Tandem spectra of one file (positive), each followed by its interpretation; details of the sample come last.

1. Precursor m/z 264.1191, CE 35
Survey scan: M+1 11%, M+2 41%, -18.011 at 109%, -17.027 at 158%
69.0335 3
70.0370 3
73.0286 4 C3H5O2+
90.0550 23 C3H8NO2+
98.9842 4
118.0864 3
130.0499 2
132.0767 100 C4H10N3O2+
264.1186 19 C9H18N3O6+ precursor
Assignment: Likely formula C9H17N3O6 ([M+H]+, ion C9H18N3O6+). Elutes at 1.1 min.
Chance of each structure for C9H17N3O6 [M+H]+: Creatine riboside, CN(CC(=O)O)C(N)=NC1OC(CO)C(O)C1O (0.50) | CN(CC(=O)OC1OCC(O)C(O)C1O)C(=N)N (in silico) (0.03) | none of these (0.47)

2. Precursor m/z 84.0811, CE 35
55.0544 2
56.0496 69 C3H6N+
66.9131 2
82.0652 7
84.0808 100 C5H10N+ precursor
Assignment: Ion formula C5H10N+; adduct and structure open. Elutes at 1.1 min.

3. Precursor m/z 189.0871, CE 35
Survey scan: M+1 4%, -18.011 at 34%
56.0495 26 C3H6N+
58.0652 100 C3H8N+
58.9952 4
69.0336 8 C4H5O+
70.0652 9 C4H8N+
72.0809 4
74.0600 3
81.0335 4
84.0446 3
85.0284 5 C4H5O2+
86.0603 4
88.0394 6 C3H6NO2+
97.0286 4 C5H5O2+
99.0440 3
102.0550 21 C4H8NO2+
116.0705 46 C5H10NO2+
132.0655 11 C5H10NO3+
145.0970 4 C6H13N2O2+
146.0273 4
160.0606 6 C6H10NO4+
173.0921 6
Assignment: Ion formula C7H13N2O4+; adduct and structure open. Elutes at 1.1 min.

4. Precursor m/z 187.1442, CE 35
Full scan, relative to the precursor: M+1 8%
56.0497 10 C3H6N+
58.0653 50 C3H8N+
66.0296 5
70.0654 62 C4H8N+
72.0810 21 C4H10N+
74.0601 5 C3H8NO+
81.0702 5 C6H9+
84.0810 16 C5H10N+
86.0967 14 C5H12N+
88.0219 13
96.0684 6
97.0763 19 C5H9N2+
98.9845 16
102.0552 37 C4H8NO2+
102.9438 5
112.0997 19
116.0708 5 C5H10NO2+
116.0797 4
125.0711 10 C6H9N2O+
126.1152 6
130.0502 5
130.0865 7 C6H12NO2+
140.9952 7
141.0662 17
141.1392 23 C8H17N2+
142.0738 6
169.0607 5
187.1444 100 C9H19N2O2+ precursor
Assignment: Ion formula C9H19N2O2+; adduct and structure open. Elutes at 1.1 min.

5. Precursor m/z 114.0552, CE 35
55.0544 5 C4H7+
68.0496 63 C4H6N+
70.0653 6 C4H8N+
72.0445 19 C3H6NO+
79.0543 4
86.0602 5 C4H8NO+
86.0714 33
104.0819 9
114.0551 100 C5H8NO2+ precursor
Assignment: Ion formula C5H8NO2+; adduct and structure open. Possibly formed in the source. Elutes at 1.1 min.

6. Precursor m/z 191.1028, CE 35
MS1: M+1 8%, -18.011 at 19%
56.0496 26 C3H6N+
58.0652 100 C3H8N+
58.9951 5
61.0108 4
69.0337 6 C4H5O+
70.0652 24 C4H8N+
76.0216 6
76.0396 5 C2H6NO2+
81.0336 8 C5H5O+
85.0286 4
86.0603 5 C4H8NO+
88.0216 89
102.0549 26 C4H8NO2+
108.8926 4
110.8661 4
114.0548 5 C5H8NO2+
116.0706 55 C5H10NO2+
128.0704 6 C6H10NO2+
132.0655 6 C5H10NO3+
141.0658 7 C6H9N2O2+
141.0728 4
145.0973 5 C6H13N2O2+
158.1609 4
160.0599 7 C6H10NO4+
181.8960 3
185.8337 3
191.1025 10 C7H15N2O4+ precursor
Assignment: Ion formula C7H15N2O4+; adduct and structure open. Elutes at 1.2 min.

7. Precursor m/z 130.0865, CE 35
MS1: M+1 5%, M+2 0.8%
55.0544 2
56.0496 3
58.0652 15 C3H8N+
74.0601 2
84.0808 7 C5H10N+
86.0237 3
86.0601 9 C4H8NO+
86.0965 100 C5H12N+
90.0549 4
92.0578 2
Assignment: Ion formula C6H12NO2+; adduct and structure open. Elutes at 1.2 min.

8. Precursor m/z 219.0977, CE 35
56.0495 8 C3H6N+
56.9650 6
58.0653 7 C3H8N+
70.0652 33 C4H8N+
72.0808 34 C4H10N+
76.0757 3
82.0653 4
84.0444 80 C4H6NO+
84.0808 10 C5H10N+
86.0601 37 C4H8NO+
86.0964 10 C5H12N+
90.0550 29 C3H8NO2+
95.0491 5 C6H7O+
110.0601 6 C6H8NO+
112.0756 4 C6H10NO+
128.0708 6 C6H10NO2+
128.9857 3
130.0498 23 C5H8NO3+
130.0863 6 C6H12NO2+
136.9308 11
144.1018 100 C7H14NO2+
154.9415 16
156.0653 25 C7H10NO3+
172.9522 13
190.9630 3
202.0705 9 C8H12NO5+
203.1423 3
219.0975 7 C8H15N2O5+ precursor
Assignment: Likely formula C8H14N2O5 ([M+H]+, ion C8H15N2O5+). Likely class: Carboxylic acids and derivatives. Elutes at 1.3 min.
Chance of each structure for C8H14N2O5 [M+H]+: CC(NC(=O)CCC(N)C(=O)O)C(=O)O (0.18) | none of these (0.82)

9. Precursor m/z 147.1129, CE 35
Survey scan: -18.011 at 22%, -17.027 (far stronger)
55.0180 2
55.0544 3
56.0496 7 C3H6N+
56.9649 3
58.0652 19 C3H8N+
69.0336 4 C4H5O+
70.0654 3
72.0809 24 C4H10N+
83.0128 6
83.0491 4
84.0445 24 C4H6NO+
84.0809 17 C5H10N+
85.0285 5
87.0441 3
91.0545 3
101.0246 2
102.0550 100 C4H8NO2+
130.0498 10
147.1127 17 C6H15N2O2+ precursor
Assignment: Ion formula C6H15N2O2+; adduct and structure open. Elutes at 1.3 min.

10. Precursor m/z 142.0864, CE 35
55.0543 7 C4H7+
68.0496 30 C4H6N+
70.0653 13 C4H8N+
71.0241 31
74.0538 5
79.0543 10 C6H7+
81.0451 6
81.0575 5
82.0482 10
88.9067 5
96.0808 100 C6H10N+
114.0299 22
114.0914 8 C6H12NO+
124.0586 6
142.0862 60 C7H12NO2+ precursor
Assignment: Ion formula C7H12NO2+; adduct and structure open. Elutes at 1.3 min.
Chance of each structure for C7H11NO2 [M+H]+: 1-ethenylpyrrolidine-2-carboxylic acid, C=CN1CCCC1C(=O)O (0.06) | 2-azabicyclo[2.2.1]heptane-3-carboxylic acid, O=C(O)C1NC2CCC1C2 (0.04) | none of these (0.90)

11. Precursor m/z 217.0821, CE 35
56.0496 45 C3H6N+
58.0652 7 C3H8N+
60.0445 6 C2H6NO+
60.0557 7
70.0652 60 C4H8N+
71.0492 10 C4H7O+
72.0809 11 C4H10N+
84.0808 100 C5H10N+
86.0966 7 C5H12N+
99.0917 5 C5H11N2+
102.0550 79 C4H8NO2+
112.0759 5 C6H10NO+
112.0870 9
114.1278 6
115.0866 13 C5H11N2O+
116.0706 24 C5H10NO2+
126.0913 5 C7H12NO+
130.0499 10 C5H8NO3+
130.0862 16 C6H12NO2+
130.1226 8
143.0814 15 C6H11N2O2+
157.0970 9
158.0811 30 C7H12NO3+
158.0924 8
175.1190 5
175.1440 9
189.0869 25 C7H13N2O4+
200.1024 8
Assignment: Ion formula C8H13N2O5+; adduct and structure open. Elutes at 1.3 min.
Chance of each structure for C8H14N2O6 [M+H-H2O]+: Ethylenediaminetriacetic acid, O=C(O)CNCCN(CC(=O)O)CC(=O)O (0.15) | none of these (0.85)

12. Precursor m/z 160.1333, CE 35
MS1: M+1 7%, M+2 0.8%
55.0180 8 C3H3O+
55.0543 96 C4H7+
56.0577 82
58.0652 35 C3H8N+
59.0493 24 C3H7O+
60.0527 13
60.0809 64 C3H10N+
61.0397 14
61.0842 38
69.0336 30 C4H5O+
70.0652 10 C4H8N+
72.0809 100 C4H10N+
74.0601 13 C3H8NO+
82.0654 6 C5H8N+
83.0493 10 C5H7O+
84.0444 18 C4H6NO+
84.0526 13
85.0285 10 C4H5O2+
87.0635 9
91.0544 6
97.0285 31
99.0077 15
100.0758 16 C5H10NO+
101.0597 58 C5H9O2+
101.0709 14
102.0631 70
113.0233 73
116.0706 12 C5H10NO2+
Assignment: Ion formula C8H18NO2+; adduct and structure open. Elutes at 1.4 min.

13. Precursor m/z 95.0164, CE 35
55.0544 2
62.9900 54 CH3OS+
63.9978 4
67.0543 5
79.9927 2
83.9993 1
87.0251 1
95.0162 100 C2H7O2S+ precursor
Assignment: Ion formula C2H7O2S+; adduct and structure open. Elutes at 1.4 min.

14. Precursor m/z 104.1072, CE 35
56.0496 13 C3H6N+
58.0289 5
58.0652 92 C3H8N+ dimethyliminium
59.0731 3
60.0809 31 C3H10N+ protonated trimethylamine
61.0107 37
62.0602 3
72.0809 6 C4H10N+
78.0150 2
86.0601 5
104.1070 100 C5H14NO+ precursor
Assignment: Best structure, with high confidence: Choline, C[N+](C)(C)CCO (C5H14NO, [M]+). Elutes at 1.5 min.
Chance of each structure for C5H14NO [M]+: Choline, C[N+](C)(C)CCO (0.92) | none of these (0.08)

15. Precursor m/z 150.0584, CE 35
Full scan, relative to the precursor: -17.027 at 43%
55.9455 4
56.0496 100 C3H6N+
61.0107 78 C2H5S+
74.0238 6 C2H4NO2+
74.0601 5 C3H8NO+
85.0286 2 C4H5O2+
87.0264 11 C4H7S+
102.0550 14 C4H8NO2+
104.0528 35 C4H10NS+
117.9457 3
122.0317 2
133.0317 28 C5H9O2S+
135.9565 2
150.0584 3 C5H12NO2S+ precursor
Assignment: C5H11NO2S, seen as [M+H]+. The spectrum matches Methionine, CSCCC(N)C(=O)O (MSI level 2). A positional isomer or stereoisomer could give the same spectrum. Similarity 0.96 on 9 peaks. Elutes at 1.5 min.

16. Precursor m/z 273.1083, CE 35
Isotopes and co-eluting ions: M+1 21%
81.0448 13 C4H5N2+
95.0604 8 C5H7N2+
123.0552 82 C6H7N2O+
141.0658 100 C6H9N2O2+
273.1082 4 C11H17N2O6+ precursor
Assignment: Likely formula C11H16N2O6 ([M+H]+, ion C11H17N2O6+). Elutes at 1.5 min.
Chance of each structure for C11H16N2O6 [M+H]+: O=C(O)CCc1cn(C2OC(CO)C(O)C2O)cn1 (in silico) (0.18) | none of these (0.82)

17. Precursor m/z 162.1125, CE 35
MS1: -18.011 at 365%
55.0179 2
55.0545 3
56.0496 5 C3H6N+
57.0336 5 C3H5O+
58.0653 2
60.0445 2
60.0809 23 C3H10N+
70.0289 4
70.0652 6 C4H8N+
72.0809 3
84.0445 5 C4H6NO+
84.9598 2
85.0285 19 C4H5O2+
86.0602 2
88.0395 2
98.0601 6 C5H8NO+
100.0758 100 C5H10NO+
102.0551 4 C4H8NO2+
102.0914 15 C5H12NO+
103.0390 30 C4H7O3+
116.0707 3
126.0549 12
127.0184 9
144.0655 6
145.0734 4
162.1125 39 C7H16NO3+ precursor
Assignment: Ion formula C7H16NO3+; adduct and structure open. Elutes at 1.5 min.

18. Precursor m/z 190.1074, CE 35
55.0543 14 C4H7+
56.0496 30 C3H6N+
56.9649 5
57.0529 15
57.0700 4 C4H9+
58.0653 4
61.0397 27
67.0544 6 C5H7+
70.0653 6 C4H8N+
71.0731 5
72.0809 7 C4H10N+
74.0600 3
81.0699 9 C6H9+
84.0444 61 C4H6NO+
84.0808 10 C5H10N+
85.0648 26 C5H9O+
86.0602 5 C4H8NO+
98.0964 100 C6H12N+
102.0549 30 C4H8NO2+
102.0913 3
103.0583 33
116.0709 3
116.9304 3
130.0498 31 C5H8NO3+
144.1018 76 C7H14NO2+
144.1130 44
165.9624 3
190.1095 4 C8H16NO4+ precursor
Assignment: Ion formula C8H16NO4+; adduct and structure open. Elutes at 1.6 min.

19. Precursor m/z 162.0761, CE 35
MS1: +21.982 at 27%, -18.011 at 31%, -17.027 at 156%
56.0496 61 C3H6N+
57.0336 6 C3H5O+
60.0809 10 C3H10N+
69.0336 5 C4H5O+
70.0652 8 C4H8N+
73.0107 16
74.0238 5 C2H4NO2+
74.0601 100 C3H8NO+
75.0263 6
76.0394 32 C2H6NO2+
84.0445 19 C4H6NO+
85.0285 12 C4H5O2+
87.0441 7 C4H7O2+
90.0372 7
97.0285 3
98.0601 6 C5H8NO+
100.0757 19 C5H10NO+
102.0550 34 C4H8NO2+
102.0913 7
103.0390 15 C4H7O3+
116.0528 13
116.0705 4 C5H10NO2+
120.0655 39 C4H10NO3+
126.0549 3
127.0182 10
130.0498 4
144.0652 5 C6H10NO3+
162.0759 8 C6H12NO4+ precursor
Assignment: Likely formula C6H11NO4 ([M+H]+, ion C6H12NO4+). Elutes at 1.6 min.
Chance of each structure for C6H11NO4 [M+H]+: N-acetyl-threonine, CC(=O)NC(C(=O)O)C(C)O (0.15) | none of these (0.85)

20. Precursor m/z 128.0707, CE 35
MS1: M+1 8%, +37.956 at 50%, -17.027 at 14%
53.0388 2
54.0339 6 C3H4N+
55.0543 44 C4H7+
57.0449 3
67.0418 3
70.0652 22 C4H8N+
80.0496 2
82.0652 100 C5H8N+
83.0732 2
83.0856 2
86.0602 3
100.0757 21 C5H10NO+
110.0600 3
128.0706 40 C6H10NO2+ precursor
Assignment: Ion formula C6H10NO2+; adduct and structure open. Elutes at 1.6 min.

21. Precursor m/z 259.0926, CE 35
84.0444 81 C4H6NO+
130.0498 100 C5H8NO3+
Assignment: Ion formula C10H15N2O6+; adduct and structure open. Elutes at 1.6 min.

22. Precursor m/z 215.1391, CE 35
72.0808 100 C4H10N+
215.1390 5 C10H19N2O3+ precursor
Assignment: Likely formula C10H18N2O3 ([M+H]+, ion C10H19N2O3+). Elutes at 1.7 min.
Chance of each structure for C10H18N2O3 [M+H]+: CC(C(=O)N1CCCC1C(=O)O)N(C)C (0.27) | Valylproline, CC(C)C(N)C(=O)N1CCCC1C(=O)O (0.04) | none of these (0.69)

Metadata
Instrument: Thermo Orbitrap ID-X tribrid
Run type: pooled QC
This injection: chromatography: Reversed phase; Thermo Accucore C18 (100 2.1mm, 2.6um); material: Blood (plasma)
Data set: Metabolomics of COVID patients
